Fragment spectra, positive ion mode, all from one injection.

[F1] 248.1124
mz=55.0181 | height=489 | ion=C3H3O+ (loss of C7H15NO5)
mz=67.0543 | height=672 | ion=C5H7+ (loss of C5H11NO6)
mz=71.0127 | height=768 | ion=C3H3O2+ (loss of C7H15NO4)
mz=81.0698 | height=668 | ion=C6H9+ (loss of C4H9NO6)
mz=86.0964 | height=9999 | ion=C5H12N+ (loss of C5H6O6)
mz=88.0393 | height=475 | ion=C3H6NO2+ (loss of C7H12O4)
mz=89.0231 | height=1279 | ion=C3H5O3+ (loss of C7H13NO3)
mz=93.0698 | height=640 | ion=C7H9+ (loss of C3H9NO6)
mz=95.0855 | height=958 | ion=C7H11+ (loss of C3H7NO6)
mz=105.0699 | height=503 | ion=C8H9+ (loss of C2H9NO6)
mz=106.0862 | height=482 | ion=C4H12NO2+ (loss of C6H6O4)
mz=107.0102 | height=494
mz=107.0855 | height=748 | ion=C8H11+ (loss of C2H7NO6)
mz=109.1011 | height=858 | ion=C8H13+ (loss of C2H5NO6)
mz=116.0343 | height=551 | ion=C4H6NO3+ (loss of C6H12O3)
mz=119.0852 | height=536 | ion=C9H11+ (loss of CH7NO6)
mz=121.1011 | height=721 | ion=C9H13+ (loss of CH5NO6)
mz=124.0731 | height=622
mz=132.1018 | height=1797 | ion=C6H14NO2+ (loss of C4H4O4)
mz=135.1169 | height=902
mz=144.0447 | height=767 | ion=C9H6NO+ (loss of CH12O5)
mz=145.1006 | height=940
mz=156.1013 | height=964 | ion=C8H14NO2+ (loss of C2H4O4)
mz=159.0219 | height=648
mz=159.1168 | height=804
mz=177.0907 | height=530
mz=187.1483 | height=877
mz=202.1072 | height=4636 | ion=C9H16NO4+ (loss of CH2O2)
mz=203.0700 | height=587
mz=205.0852 | height=804
mz=207.0985 | height=843
mz=208.0946 | height=1849
mz=221.0807 | height=1167
mz=224.9271 | height=1169
mz=229.0844 | height=776
mz=231.0652 | height=517
-> Ion C10H18NO6+, likely [M+H]+ of C10H17NO6; structure open. Class: Carboxylic acids and derivatives. (p = 0.97). Retention time: 1.9 min.

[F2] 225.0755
mz=67.0543 | height=922 | ion=C5H7+ (loss of C6H6O5)
mz=81.0698 | height=1162 | ion=C6H9+ (loss of C5H4O5)
mz=93.0698 | height=1286 | ion=C7H9+ (loss of C4H4O5)
mz=95.0491 | height=1055 | ion=C6H7O+ (loss of C5H6O4)
mz=95.0855 | height=1160 | ion=C7H11+ (loss of C4H2O5)
mz=101.0234 | height=1811 | ion=C4H5O3+ (loss of C7H8O2)
mz=110.0601 | height=1102
mz=113.9636 | height=3376
mz=119.0854 | height=1039 | ion=C9H11+ (loss of C2H2O5)
mz=121.0648 | height=871 | ion=C8H9O+ (loss of C3H4O4)
mz=123.0440 | height=2842 | ion=C7H7O2+ (loss of C4H6O3)
mz=125.0597 | height=2600 | ion=C7H9O2+ (loss of C4H4O3)
mz=131.9743 | height=1920
mz=135.0441 | height=1115 | ion=C8H7O2+ (loss of C3H6O3)
mz=137.0596 | height=869 | ion=C8H9O2+ (loss of C3H4O3)
mz=137.0959 | height=1016 | ion=C9H13O+ (loss of C2O4)
mz=141.9585 | height=3845
mz=147.0803 | height=970 | ion=C10H11O+ (loss of CH2O4)
mz=149.0596 | height=5346 | ion=C9H9O2+ (loss of C2H4O3)
mz=151.0389 | height=9389 | ion=C8H7O3+ (loss of C3H6O2)
mz=159.9690 | height=6210
mz=160.9711 | height=927
mz=161.0593 | height=2510 | ion=C10H9O2+ (loss of CH2O2 + H2O)
mz=161.9692 | height=1068
mz=163.0725 | height=7695
mz=165.0545 | height=2265 | ion=C9H9O3+ (loss of C2H4O2)
mz=165.0903 | height=2240
mz=167.0701 | height=8637 | ion=C9H11O3+ (loss of C2H2O2)
mz=179.0692 | height=1274 | ion=C10H11O3+ (loss of CH2O2)
mz=179.1192 | height=1301
mz=183.1017 | height=1268
mz=184.0966 | height=3596
mz=207.0648 | height=9999 | ion=C11H11O4+ (loss of H2O)
mz=207.1132 | height=1174
mz=208.0596 | height=973
mz=225.0755 | height=7807 | ion=precursor
-> Ion C11H13O5+, likely [M+H]+ of C11H12O5; structure open. (p = 0.92). Retention time: 2.0 min.

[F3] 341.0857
mz=60.0446 | height=1658
mz=69.0699 | height=1249 | ion=C5H9+
mz=81.0699 | height=1241 | ion=C6H9+
mz=83.0853 | height=1011 | ion=C6H11+
mz=95.0855 | height=1847 | ion=C7H11+
mz=97.1009 | height=1247 | ion=C7H13+
mz=109.1011 | height=1498 | ion=C8H13+
mz=177.0546 | height=1445 | ion=C10H9O3+ (loss of C5H8O6)
mz=177.0908 | height=1262 | ion=C11H13O2+ (loss of C4H4O7)
mz=189.0909 | height=1758 | ion=C12H13O2+ (loss of C3H4O7)
mz=191.0701 | height=2016 | ion=C11H11O3+ (loss of C4H6O6)
mz=193.0498 | height=4809 | ion=C10H9O4+ (loss of C5H8O5)
mz=203.0702 | height=634 | ion=C12H11O3+ (loss of C3H6O6)
mz=204.0778 | height=3083 | ion=C12H12O3+•
mz=205.0497 | height=2492 | ion=C11H9O4+ (loss of C4H8O5)
mz=205.0860 | height=5922 | ion=C12H13O3+ (loss of C3H4O6)
mz=215.0700 | height=4265 | ion=C13H11O3+ (loss of C2H6O6)
mz=217.0858 | height=7343 | ion=C13H13O3+ (loss of C2H4O6)
mz=221.0445 | height=7817 | ion=C11H9O5+ (loss of C4H8O4)
mz=231.0657 | height=1565 | ion=C13H11O4+ (loss of C2H6O5)
mz=233.0806 | height=8695 | ion=C13H13O4+ (loss of C2H4O5)
mz=243.0652 | height=3166 | ion=C14H11O4+ (loss of CH6O5)
mz=246.0521 | height=2600 | ion=C13H10O5+•
mz=249.0391 | height=9999 | ion=C12H9O6+ (loss of C3H8O3)
mz=249.0751 | height=796 | ion=C13H13O5+ (loss of C2H4O4)
mz=259.0602 | height=5551 | ion=C14H11O5+ (loss of CH6O4)
mz=261.0765 | height=4050 | ion=C14H13O5+ (loss of CH4O4)
mz=277.0740 | height=2433
mz=278.0496 | height=3247
mz=279.0856 | height=2387 | ion=C14H15O6+ (loss of CH2O3)
mz=280.2633 | height=1849
mz=287.0537 | height=1091
mz=295.0802 | height=1734 | ion=C14H15O7+ (loss of CH2O2)
mz=298.2743 | height=2575
mz=305.0648 | height=3232 | ion=C15H13O7+ (loss of 2 H2O)
mz=319.0760 | height=1578
-> Ion C15H17O9+, likely [M+H]+ of C15H16O9; structure open. (p = 0.97). Retention time: 2.0 min.

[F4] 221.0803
mz=58.0654 | height=1915
mz=67.0543 | height=535 | ion=C5H7+ (loss of C7H6O4)
mz=69.0335 | height=1982 | ion=C4H5O+ (loss of C8H8O3)
mz=81.0698 | height=1263 | ion=C6H9+ (loss of C6H4O4)
mz=90.9766 | height=960
mz=91.0542 | height=584 | ion=C7H7+ (loss of C5H6O4)
mz=93.0697 | height=576 | ion=C7H9+ (loss of C5H4O4)
mz=94.0649 | height=575
mz=95.0853 | height=812
mz=102.0913 | height=1808
mz=105.0696 | height=523 | ion=C8H9+ (loss of C4H4O4)
mz=111.0440 | height=2946 | ion=C6H7O2+ (loss of C6H6O2)
mz=119.0490 | height=709 | ion=C8H7O+ (loss of C4H6O3)
mz=119.0854 | height=647 | ion=C9H11+ (loss of C3H2O4)
mz=123.1165 | height=1274
mz=135.0801 | height=595 | ion=C9H11O+ (loss of C3H2O3)
mz=147.0439 | height=2036 | ion=C9H7O2+ (loss of C3H6O2)
mz=147.0804 | height=851 | ion=C10H11O+ (loss of C2H2O3)
mz=149.0597 | height=781 | ion=C9H9O2+ (loss of C3H4O2)
mz=151.0390 | height=519 | ion=C8H7O3+ (loss of C4H6O)
mz=157.9735 | height=522
mz=161.0596 | height=864 | ion=C10H9O2+ (loss of C2H4O2)
mz=161.0957 | height=859
mz=175.0752 | height=2705 | ion=C11H11O2+ (loss of CH2O2)
mz=175.1113 | height=947
mz=177.0540 | height=695 | ion=C10H9O3+ (loss of C2H4O)
mz=178.1221 | height=980
mz=179.0700 | height=608 | ion=C10H11O3+ (loss of C2H2O)
mz=180.0652 | height=1777
mz=180.1008 | height=621
mz=193.0499 | height=1124 | ion=C10H9O4+ (loss of C2H4)
mz=193.0855 | height=895 | ion=C11H13O3+ (loss of CO)
mz=203.0698 | height=1758 | ion=C12H11O3+ (loss of H2O)
mz=203.1045 | height=589
mz=216.0179 | height=687
mz=221.0799 | height=9999 | ion=precursor
-> The ion is C12H13O4+. (p = 1.00). Retention time: 2.0 min.

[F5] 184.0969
mz=55.0545 | height=362 | ion=C4H7+ (loss of C5H7NO3)
mz=67.0543 | height=868 | ion=C5H7+ (loss of C4H7NO3)
mz=72.0807 | height=300 | ion=C4H10N+ (loss of C5H4O3)
mz=79.0542 | height=586 | ion=C6H7+ (loss of C3H7NO3)
mz=81.0699 | height=2507 | ion=C6H9+ (loss of C3H5NO3)
mz=83.0490 | height=453 | ion=C5H7O+ (loss of C4H7NO2)
mz=84.9597 | height=1238
mz=93.0699 | height=1149 | ion=C7H9+ (loss of C2H5NO3)
mz=95.0491 | height=296 | ion=C6H7O+ (loss of C3H7NO2)
mz=95.0855 | height=613 | ion=C7H11+ (loss of C2H3NO3)
mz=97.0648 | height=834 | ion=C6H9O+ (loss of C3H5NO2)
mz=111.0440 | height=596 | ion=C6H7O2+ (loss of C3H7NO)
mz=111.0803 | height=374 | ion=C7H11O+ (loss of C2H3NO2)
mz=113.9636 | height=459
mz=114.9657 | height=298
mz=119.0855 | height=323
mz=121.0648 | height=630 | ion=C8H9O+ (loss of CH5NO2)
mz=121.1011 | height=2350
mz=123.0440 | height=980 | ion=C7H7O2+ (loss of C2H7NO)
mz=123.0804 | height=592 | ion=C8H11O+ (loss of CH3NO2)
mz=123.1167 | height=812
mz=124.0758 | height=388 | ion=C7H10NO+ (loss of C2H4O2)
mz=125.0597 | height=3703 | ion=C7H9O2+ (loss of C2H5NO)
mz=137.0960 | height=300
mz=139.0753 | height=4753 | ion=C8H11O2+ (loss of CH3NO)
mz=141.0544 | height=509 | ion=C7H9O3+ (loss of C2H5N)
mz=142.0494 | height=357 | ion=C6H8NO3+ (loss of C3H6)
mz=142.0861 | height=424 | ion=C7H12NO2+ (loss of C2H2O)
mz=143.9967 | height=340
mz=149.0959 | height=581
mz=157.0859 | height=544 | ion=C8H13O3+ (loss of HCN)
mz=165.0909 | height=739
mz=166.0855 | height=1147 | ion=C9H12NO2+ (loss of H2O)
mz=167.0701 | height=2837 | ion=C9H11O3+ (loss of NH3)
mz=167.1065 | height=1739
mz=184.0961 | height=9999 | ion=precursor
-> The ion is C9H14NO3+. (p = 1.00). Retention time: 2.0 min.

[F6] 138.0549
mz=53.0389 | height=266
mz=56.9650 | height=396
mz=65.0385 | height=152
mz=67.0543 | height=262
mz=69.0336 | height=100
mz=79.0542 | height=343
mz=81.0333 | height=149
mz=81.0699 | height=376
mz=83.0490 | height=264
mz=91.0541 | height=389
mz=92.0494 | height=301
mz=93.0335 | height=121
mz=93.0698 | height=525
mz=95.0490 | height=384
mz=95.0855 | height=218
mz=97.0287 | height=116
mz=97.0648 | height=313
mz=109.0283 | height=904 | ion=C6H5O2+ (loss of CH3N)
mz=109.0648 | height=257
mz=110.0316 | height=207
mz=110.0600 | height=399
mz=111.0440 | height=324
mz=111.0802 | height=156
mz=114.9709 | height=346
mz=115.9699 | height=289
mz=119.0491 | height=616
mz=120.0443 | height=9999 | ion=C7H6NO+ (loss of H2O)
mz=121.0283 | height=1230 | ion=C7H5O2+ (loss of NH3)
mz=121.0475 | height=604
mz=121.0646 | height=169
mz=127.0389 | height=588
mz=128.0419 | height=120
mz=138.0548 | height=1701 | ion=precursor
-> The ion is C7H8NO2+. (p = 1.00). Retention time: 2.1 min.

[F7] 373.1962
mz=55.0544 | height=363 | ion=C4H7+
mz=57.0701 | height=647 | ion=C4H9+
mz=72.0807 | height=1324 | ion=C4H10N+
mz=84.0808 | height=2929 | ion=C5H10N+
mz=96.0807 | height=668 | ion=C6H10N+
mz=98.0964 | height=727 | ion=C6H12N+
mz=101.0596 | height=1147 | ion=C5H9O2+
mz=111.0439 | height=890 | ion=C6H7O2+
mz=124.0758 | height=585 | ion=C7H10NO+
mz=126.0912 | height=651 | ion=C7H12NO+
mz=129.0543 | height=1495 | ion=C6H9O3+
mz=130.0579 | height=322
mz=147.0651 | height=1448 | ion=C6H11O4+
mz=148.0682 | height=606
mz=156.1021 | height=601 | ion=C8H14NO2+
mz=179.1543 | height=1992 | ion=C11H19N2+ (loss of C6H10O7)
mz=198.1123 | height=360
mz=200.1282 | height=828 | ion=C10H18NO3+ (loss of C7H11NO4)
mz=207.1482 | height=652 | ion=C12H19N2O+ (loss of C5H10O6)
mz=210.1119 | height=2013 | ion=C11H16NO3+ (loss of C6H13NO4)
mz=218.1384 | height=1385 | ion=C10H20NO4+ (loss of C7H9NO3)
mz=225.1596 | height=6508 | ion=C12H21N2O2+ (loss of C5H8O5)
mz=226.1625 | height=540
mz=228.1226 | height=4008 | ion=C11H18NO4+ (loss of C6H11NO3)
mz=237.1593 | height=368 | ion=C13H21N2O2+ (loss of C4H8O5)
mz=246.1332 | height=9027 | ion=C11H20NO5+ (loss of C6H9NO2)
mz=247.1360 | height=327
mz=253.1544 | height=2351 | ion=C13H21N2O3+ (loss of C4H8O4)
mz=265.1546 | height=1975 | ion=C14H21N2O3+ (loss of C3H8O4)
mz=309.1799 | height=640 | ion=C16H25N2O4+ (loss of CH2O2 + H2O)
mz=327.1912 | height=8158 | ion=C16H27N2O5+ (loss of CH2O2)
mz=328.1950 | height=861
mz=345.2017 | height=6733 | ion=C16H29N2O6+ (loss of CO)
mz=346.2043 | height=734
mz=355.1862 | height=1438 | ion=C17H27N2O6+ (loss of H2O)
mz=373.1963 | height=9999 | ion=precursor
-> The ion is C17H29N2O7+. (p = 0.99). Retention time: 2.1 min.

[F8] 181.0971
mz=55.0545 | height=104 | ion=C4H7+ (loss of C5H6N2O2)
mz=56.9650 | height=79
mz=57.0702 | height=169 | ion=C4H9+ (loss of C5H4N2O2)
mz=67.0543 | height=106 | ion=C5H7+ (loss of C4H6N2O2)
mz=79.0542 | height=180 | ion=C6H7+ (loss of C3H6N2O2)
mz=83.0491 | height=93 | ion=C5H7O+ (loss of C4H6N2O)
mz=91.0541 | height=86 | ion=C7H7+ (loss of C2H6N2O2)
mz=93.0699 | height=250 | ion=C7H9+ (loss of C2H4N2O2)
mz=94.0651 | height=172 | ion=C6H8N+ (loss of C3H5NO2)
mz=95.0491 | height=224 | ion=C6H7O+ (loss of C3H6N2O)
mz=97.0283 | height=136 | ion=C5H5O2+ (loss of C4H8N2)
mz=107.0490 | height=111 | ion=C7H7O+ (loss of C2H6N2O)
mz=107.0855 | height=218 | ion=C8H11+ (loss of CH2N2O2)
mz=109.0759 | height=147 | ion=C6H9N2+ (loss of C3H4O2)
mz=111.0441 | height=80 | ion=C6H7O2+ (loss of C3H6N2)
mz=111.9682 | height=284
mz=117.0698 | height=131
mz=120.0443 | height=233 | ion=C7H6NO+ (loss of C2H7NO)
mz=121.0647 | height=510 | ion=C8H9O+ (loss of CH4N2O)
mz=121.1012 | height=93
mz=123.0440 | height=120 | ion=C7H7O2+ (loss of C2H6N2)
mz=129.9789 | height=148
mz=135.0805 | height=443
mz=135.0915 | height=1985 | ion=C8H11N2+ (loss of CH2O2)
mz=136.1001 | height=232 | ion=C8H12N2+•
mz=137.1069 | height=87 | ion=C8H13N2+ (loss of CO2)
mz=139.0389 | height=117
mz=139.0757 | height=119 | ion=C8H11O2+ (loss of CH2N2)
mz=151.0726 | height=441
mz=157.9737 | height=125
mz=163.0397 | height=84
mz=163.0744 | height=342
mz=163.0865 | height=1933 | ion=C9H11N2O+ (loss of H2O)
mz=164.0693 | height=81
mz=164.0905 | height=89
mz=181.0973 | height=9999 | ion=precursor
-> The ion is C9H13N2O2+. (p = 0.99). Retention time: 2.1 min.

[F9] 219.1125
mz=56.9650 | height=453
mz=57.0701 | height=411 | ion=C4H9+ (loss of C8H6N2O2)
mz=79.0542 | height=1122 | ion=C6H7+ (loss of C6H8N2O2)
mz=81.0698 | height=488 | ion=C6H9+ (loss of C6H6N2O2)
mz=84.0444 | height=832 | ion=C4H6NO+ (loss of C8H9NO)
mz=95.0491 | height=466 | ion=C6H7O+ (loss of C6H8N2O)
mz=95.0854 | height=403 | ion=C7H11+ (loss of C5H4N2O2)
mz=104.0341 | height=554
mz=105.0698 | height=371
mz=113.0597 | height=481 | ion=C6H9O2+ (loss of C6H6N2)
mz=121.0645 | height=453 | ion=C8H9O+ (loss of C4H6N2O)
mz=131.0490 | height=520 | ion=C9H7O+ (loss of C3H8N2O)
mz=132.0805 | height=685 | ion=C9H10N+ (loss of C3H5NO2)
mz=135.0804 | height=405 | ion=C9H11O+ (loss of C3H4N2O)
mz=143.0700 | height=444
mz=145.0646 | height=663 | ion=C10H9O+ (loss of C2H6N2O)
mz=149.0597 | height=907 | ion=C9H9O2+ (loss of C3H6N2)
mz=151.0390 | height=1360
mz=159.0916 | height=6098 | ion=C10H11N2+ (loss of C2H4O2)
mz=159.1172 | height=433
mz=160.0756 | height=9999 | ion=C10H10NO+ (loss of C2H5NO)
mz=161.0793 | height=568
mz=163.0752 | height=662 | ion=C10H11O2+ (loss of C2H4N2)
mz=172.0967 | height=1284
mz=173.0597 | height=1147 | ion=C11H9O2+ (loss of CH6N2)
mz=173.0963 | height=777
mz=175.0394 | height=424
mz=177.0185 | height=507
mz=177.0544 | height=587
mz=177.1026 | height=3606 | ion=C10H13N2O+ (loss of C2H2O)
mz=185.0808 | height=377
mz=191.0706 | height=3134
mz=201.0543 | height=1572
mz=201.1034 | height=2846
mz=217.0499 | height=384
mz=219.1143 | height=1499 | ion=precursor
-> Ion C12H15N2O2+, likely [M+H]+ of C12H14N2O2; structure open. (p = 0.79). Retention time: 2.1 min.

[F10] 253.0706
mz=57.0701 | height=168
mz=69.0698 | height=254
mz=70.0651 | height=195
mz=81.0336 | height=421 | ion=C5H5O+ (loss of C7H8O5)
mz=81.0699 | height=324
mz=83.0853 | height=158
mz=85.0283 | height=731 | ion=C4H5O2+ (loss of C8H8O4)
mz=95.0854 | height=345
mz=109.1009 | height=226
mz=120.0807 | height=158
mz=123.0438 | height=983 | ion=C7H7O2+ (loss of C5H6O4)
mz=133.1012 | height=156
mz=151.0392 | height=226
mz=165.0545 | height=445 | ion=C9H9O3+ (loss of C3H4O3)
mz=167.0339 | height=756 | ion=C8H7O4+ (loss of C4H6O2)
mz=169.0499 | height=237
mz=175.0753 | height=300
mz=177.0181 | height=186
mz=180.1013 | height=228
mz=189.0545 | height=3586 | ion=C11H9O3+ (loss of CH2O2 + H2O)
mz=189.0906 | height=191
mz=190.0585 | height=216
mz=193.0495 | height=9945 | ion=C10H9O4+ (loss of C2H4O2)
mz=194.0530 | height=647
mz=195.0286 | height=620 | ion=C9H7O5+ (loss of C3H6O)
mz=208.0960 | height=441
mz=212.1281 | height=696
mz=217.0494 | height=9999 | ion=C12H9O4+ (loss of 2 H2O)
mz=218.0524 | height=818
mz=218.0773 | height=239
mz=219.0644 | height=228
mz=235.0599 | height=5395 | ion=C12H11O5+ (loss of H2O)
mz=235.0933 | height=446
mz=236.0631 | height=431
mz=236.0919 | height=171
mz=237.0751 | height=547
-> Ion C12H13O6+, likely [M+H]+ of C12H12O6; structure open. (p = 0.98). Retention time: 2.1 min.
Structure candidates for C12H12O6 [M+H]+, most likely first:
CC1(O)CC(=O)c2c(CC(=O)O)cc(O)cc2O1 (in silico) (12%)
something else (88%)

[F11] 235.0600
mz=161.0959 | height=236
mz=165.0544 | height=145
mz=174.0673 | height=124
mz=175.0752 | height=449
mz=185.0595 | height=210
mz=188.0702 | height=178
mz=189.0545 | height=4494 | ion=C11H9O3+ (loss of CH2O2)
mz=189.0901 | height=508
mz=190.0583 | height=243
mz=190.0842 | height=135
mz=191.0702 | height=319
mz=193.0494 | height=1986 | ion=C10H9O4+ (loss of C2H2O)
mz=207.0647 | height=153
mz=217.0494 | height=9999 | ion=C12H9O4+ (loss of H2O)
mz=217.0854 | height=1311
mz=218.0527 | height=616
mz=235.0595 | height=1074 | ion=precursor
-> The ion is C12H11O5+. (p = 1.00) Co-elutes with F10, which gives this ion as a fragment: possibly formed in the source. Retention time: 2.2 min.

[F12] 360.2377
mz=57.0702 | height=147
mz=59.0493 | height=226
mz=73.0284 | height=764 | ion=C3H5O2+
mz=74.0964 | height=142
mz=76.0757 | height=936 | ion=C3H10NO+
mz=81.0698 | height=848 | ion=C6H9+
mz=84.0807 | height=603 | ion=C5H10N+
mz=85.0648 | height=169
mz=95.0855 | height=213
mz=101.0234 | height=162
mz=102.0912 | height=256
mz=115.0390 | height=152
mz=116.1069 | height=9999 | ion=C6H14NO+
mz=117.1104 | height=276
mz=123.1167 | height=2457 | ion=C9H15+
mz=124.1199 | height=151
mz=129.0906 | height=256
mz=142.1227 | height=454 | ion=C8H16NO+
mz=145.0494 | height=493 | ion=C6H9O4+
mz=146.0970 | height=107
mz=159.0650 | height=559 | ion=C7H11O4+
mz=176.0916 | height=570 | ion=C7H14NO4+ (loss of C11H20O2)
mz=198.1853 | height=181
mz=216.1228 | height=3174 | ion=C10H18NO4+ (loss of C8H16O2)
mz=217.1250 | height=233
mz=337.2036 | height=126
mz=360.2376 | height=5244 | ion=precursor
-> Ion C18H34NO6+, likely [M+H]+ of C18H33NO6; structure open. (p = 0.95). Retention time: 2.2 min.

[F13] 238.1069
mz=79.0542 | height=257
mz=81.0699 | height=365
mz=95.0491 | height=241
mz=95.0856 | height=217
mz=109.0649 | height=245
mz=125.0233 | height=395
mz=125.0598 | height=370
mz=133.0647 | height=251
mz=137.0597 | height=699 | ion=C8H9O2+ (loss of C4H7NO2)
mz=139.0389 | height=474 | ion=C7H7O3+ (loss of C5H9NO)
mz=139.0754 | height=306
mz=142.0497 | height=385
mz=149.0598 | height=227
mz=151.0390 | height=457 | ion=C8H7O3+ (loss of C4H9NO)
mz=153.0548 | height=225
mz=153.0908 | height=983 | ion=C9H13O2+ (loss of C3H3NO2)
mz=161.0597 | height=254
mz=163.0392 | height=220
mz=163.0741 | height=523
mz=173.0575 | height=262
mz=173.0956 | height=243
mz=175.1115 | height=233
mz=177.0546 | height=578 | ion=C10H9O3+ (loss of C2H7NO)
mz=179.0692 | height=230
mz=180.1014 | height=310
mz=181.0857 | height=641 | ion=C10H13O3+ (loss of C2H3NO)
mz=191.0708 | height=2025 | ion=C11H11O3+ (loss of CH5NO)
mz=192.0751 | height=482
mz=196.0960 | height=363
mz=197.0807 | height=2136 | ion=C10H13O4+ (loss of C2H3N)
mz=198.1124 | height=9999
mz=219.0657 | height=4428
mz=220.0691 | height=1114
mz=221.0451 | height=365
mz=221.0788 | height=325
mz=238.1070 | height=798 | ion=precursor
-> Ion C12H16NO4+, likely [M+H]+ of C12H15NO4; structure open. Class: Carboxylic acids and derivatives. (p = 0.93). Retention time: 2.3 min.

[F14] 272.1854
mz=57.0701 | height=106
mz=58.0654 | height=9906 | ion=C3H8N+
mz=59.0687 | height=175
mz=67.0543 | height=189
mz=69.0699 | height=154
mz=81.0698 | height=793 | ion=C6H9+ (loss of C8H17NO4)
mz=84.0807 | height=698 | ion=C5H10N+ (loss of C9H16O4)
mz=95.0854 | height=264
mz=109.1012 | height=116
mz=115.0389 | height=618 | ion=C5H7O3+ (loss of C9H19NO)
mz=123.1167 | height=2922 | ion=C9H15+ (loss of C5H11NO4)
mz=124.1200 | height=111
mz=132.0443 | height=172
mz=133.0496 | height=244
mz=140.1433 | height=947 | ion=C9H18N+ (loss of C5H8O4)
mz=150.0551 | height=205
mz=165.0883 | height=323
mz=191.0697 | height=163
mz=195.0994 | height=106
mz=217.0499 | height=155
mz=218.0800 | height=233
mz=227.0703 | height=111
mz=241.0486 | height=133
mz=245.0806 | height=105
mz=254.1023 | height=119
mz=255.0640 | height=152
mz=258.0522 | height=171
mz=272.1855 | height=9999 | ion=precursor
-> Ion C14H26NO4+, likely [M+H]+ of C14H25NO4; structure open. (p = 0.96). Retention time: 2.3 min.
Structure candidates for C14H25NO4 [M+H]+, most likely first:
COC(=O)CCC(=O)OC1CC(C)(C)NC(C)(C)C1 (25%)
CC1(C)CC(OC(=O)CCCC(=O)O)CC(C)(C)N1 (23%)
CC(CC(=O)OC1CC(C)(C)NC(C)(C)C1)C(=O)O (4%)
something else (48%)

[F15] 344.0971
mz=67.0542 | height=416 | ion=C5H7+
mz=81.0335 | height=6420 | ion=C5H5O+
mz=85.0282 | height=413 | ion=C4H5O2+
mz=89.0597 | height=2981 | ion=C4H9O2+
mz=95.0490 | height=698 | ion=C6H7O+
mz=95.0854 | height=356
mz=99.0439 | height=606 | ion=C5H7O2+
mz=109.0284 | height=4377 | ion=C6H5O2+
mz=109.1011 | height=1203 | ion=C8H13+
mz=121.1012 | height=374
mz=123.0441 | height=807 | ion=C7H7O2+
mz=123.1166 | height=224
mz=125.0595 | height=377
mz=127.0388 | height=2539 | ion=C6H7O3+
mz=130.0860 | height=512
mz=133.0858 | height=2057 | ion=C6H13O3+
mz=137.0233 | height=3010 | ion=C7H5O3+
mz=145.1008 | height=392
mz=155.0337 | height=9999 | ion=C7H7O4+ (loss of C7H11NO5)
mz=155.0698 | height=540 | ion=C8H11O3+ (loss of C6H7NO6)
mz=156.0373 | height=471
mz=163.0749 | height=337
mz=171.0098 | height=408
mz=173.0448 | height=1597 | ion=C7H9O5+ (loss of C7H9NO4)
mz=177.1118 | height=526
mz=189.0548 | height=752 | ion=C11H9O3+ (loss of C3H9NO6)
mz=193.0492 | height=371
mz=217.0495 | height=1659 | ion=C12H9O4+ (loss of C2H9NO5)
mz=218.0528 | height=451
mz=235.0596 | height=367
mz=263.0553 | height=377
mz=275.0207 | height=516
mz=303.0823 | height=392
mz=327.0436 | height=915
mz=327.2000 | height=1236
mz=344.0992 | height=773 | ion=precursor
-> The ion is C14H18NO9+. (p = 0.98). Retention time: 2.3 min.

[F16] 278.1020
mz=67.0543 | height=984 | ion=C5H7+
mz=68.9971 | height=720 | ion=C3HO2+
mz=81.0698 | height=1350 | ion=C6H9+ (loss of C8H7NO5)
mz=95.0854 | height=1337 | ion=C7H11+ (loss of C7H5NO5)
mz=109.1011 | height=774 | ion=C8H13+ (loss of C6H3NO5)
mz=111.0076 | height=2861 | ion=C5H3O3+ (loss of C9H13NO2)
mz=167.0701 | height=1052 | ion=C9H11O3+ (loss of C5H5NO2)
mz=189.0545 | height=914 | ion=C11H9O3+ (loss of C3H7NO2)
mz=189.0908 | height=876 | ion=C12H13O2+ (loss of C2H3NO3)
mz=191.0701 | height=8564 | ion=C11H11O3+ (loss of C3H5NO2)
mz=192.0737 | height=1866
mz=193.0495 | height=1798 | ion=C10H9O4+ (loss of C4H7NO)
mz=203.0700 | height=1236 | ion=C12H11O3+ (loss of C2H5NO2)
mz=205.0855 | height=737 | ion=C12H13O3+ (loss of C2H3NO2)
mz=214.0861 | height=1708 | ion=C13H12NO2+ (loss of CH2O2 + H2O)
mz=215.0703 | height=715 | ion=C13H11O3+ (loss of CH5NO2)
mz=216.1017 | height=7944 | ion=C13H14NO2+ (loss of CH2O3)
mz=217.0496 | height=4711 | ion=C12H9O4+ (loss of C2H7NO)
mz=217.0854 | height=2920 | ion=C13H13O3+ (loss of CH3NO2)
mz=218.0529 | height=887
mz=219.0658 | height=853 | ion=C12H11O4+ (loss of C2H5NO)
mz=231.0649 | height=3169 | ion=C13H11O4+ (loss of CH5NO)
mz=232.0685 | height=712
mz=232.0964 | height=1082 | ion=C13H14NO3+ (loss of CH2O2)
mz=233.0448 | height=739 | ion=C12H9O5+ (loss of C2H7N)
mz=233.0797 | height=955 | ion=C13H13O4+ (loss of CH3NO)
mz=234.1122 | height=6157 | ion=C13H16NO3+ (loss of CO2)
mz=235.0600 | height=980 | ion=C12H11O5+ (loss of C2H5N)
mz=242.0808 | height=5790 | ion=C14H12NO3+ (loss of 2 H2O)
mz=243.0646 | height=3318 | ion=C14H11O4+ (loss of H2O + NH3)
mz=259.0598 | height=6157
mz=260.0628 | height=1813
mz=260.0908 | height=9999 | ion=C14H14NO4+ (loss of H2O)
mz=261.0387 | height=1131
mz=261.0746 | height=1527
mz=278.1010 | height=2602 | ion=precursor
-> The ion is C14H16NO5+. (p = 0.99). Retention time: 2.4 min.

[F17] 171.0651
mz=55.0545 | height=584 | ion=C4H7+ (loss of C4H4O4)
mz=67.0543 | height=573 | ion=C5H7+ (loss of C3H4O4)
mz=69.0335 | height=390
mz=69.0698 | height=570 | ion=C5H9+ (loss of C3H2O4)
mz=72.0443 | height=2119
mz=79.0541 | height=486 | ion=C6H7+ (loss of C2H4O4)
mz=81.0698 | height=524 | ion=C6H9+ (loss of C2H2O4)
mz=83.0490 | height=523 | ion=C5H7O+ (loss of C3H4O3)
mz=83.0854 | height=940 | ion=C6H11+ (loss of C2O4)
mz=85.0283 | height=479 | ion=C4H5O2+ (loss of C4H6O2)
mz=88.9524 | height=398
mz=89.0708 | height=3889
mz=93.0697 | height=375
mz=95.0490 | height=390
mz=97.0075 | height=978
mz=97.0647 | height=1643 | ion=C6H9O+ (loss of C2H2O3)
mz=107.0854 | height=874
mz=107.9502 | height=369
mz=111.0439 | height=1831 | ion=C6H7O2+ (loss of C2H4O2)
mz=111.0803 | height=586
mz=112.0520 | height=878
mz=120.0234 | height=543
mz=125.0596 | height=9999 | ion=C7H9O2+ (loss of CH2O2)
mz=125.0958 | height=722
mz=125.9608 | height=669
mz=126.0628 | height=381
mz=127.0751 | height=407 | ion=C7H11O2+ (loss of CO2)
mz=130.0079 | height=735
mz=130.9663 | height=1054
mz=135.0439 | height=463 | ion=C8H7O2+ (loss of 2 H2O)
mz=143.0854 | height=1311
mz=148.0183 | height=1797
mz=148.9768 | height=3364
mz=153.0545 | height=1814 | ion=C8H9O3+ (loss of H2O)
mz=153.0907 | height=818
mz=171.0649 | height=3264 | ion=precursor
-> Ion C8H11O4+, likely [M+H]+ of C8H10O4; structure open. (p = 0.99). Retention time: 2.4 min.
Structure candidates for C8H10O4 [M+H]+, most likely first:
Penicillic acid, C=C(C)C(=O)C(=CC(=O)O)OC (15%)
5-hydroxy-4-methoxy-5-prop-1-en-2-ylfuran-2-one, C=C(C)C1(O)OC(=O)C=C1OC (6%)
something else (79%)

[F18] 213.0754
mz=57.0701 | height=3130 | ion=C4H9+ (loss of C6H4O5)
mz=69.0335 | height=342
mz=70.0651 | height=464
mz=81.0698 | height=456 | ion=C6H9+ (loss of C4H4O5)
mz=83.0127 | height=6542 | ion=C4H3O2+ (loss of C6H10O3)
mz=85.0647 | height=814 | ion=C5H9O+ (loss of C5H4O4)
mz=86.0963 | height=677
mz=88.0756 | height=348
mz=93.0699 | height=452 | ion=C7H9+ (loss of C3H4O5)
mz=97.0647 | height=309
mz=111.0440 | height=759 | ion=C6H7O2+ (loss of C4H6O3)
mz=111.0804 | height=690 | ion=C7H11O+ (loss of C3H2O4)
mz=125.0232 | height=1102 | ion=C6H5O3+ (loss of C4H8O2)
mz=125.0596 | height=2273 | ion=C7H9O2+ (loss of C3H4O3)
mz=128.0342 | height=388
mz=135.0439 | height=316
mz=139.0389 | height=909 | ion=C7H7O3+ (loss of C3H6O2)
mz=139.0753 | height=1323 | ion=C8H11O2+ (loss of C2H2O3)
mz=140.0338 | height=328
mz=149.0596 | height=372
mz=149.0960 | height=838
mz=149.9403 | height=710
mz=151.0726 | height=9535
mz=153.0545 | height=1318 | ion=C8H9O3+ (loss of C2H4O2)
mz=153.0888 | height=301
mz=163.0726 | height=875
mz=165.0882 | height=1056
mz=167.0701 | height=1802 | ion=C9H11O3+ (loss of CH2O2)
mz=170.0810 | height=968
mz=172.0966 | height=6205
mz=194.0809 | height=301
mz=195.0288 | height=1877
mz=195.0650 | height=9999 | ion=C10H11O4+ (loss of H2O)
mz=195.0988 | height=735
mz=196.0685 | height=564
mz=213.0738 | height=1770 | ion=precursor
-> Ion C10H13O5+, likely [M+H]+ of C10H12O5; structure open. (p = 0.99). Retention time: 2.4 min.

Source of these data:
Sample origin: Alternaria
MS platform: Q Exactive
Method: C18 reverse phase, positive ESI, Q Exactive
Time: 3 weeks
Extract: ethyl acetate
Material: fungal culture extract
Title: Chemical and Genetic Fungal Diversity
Repository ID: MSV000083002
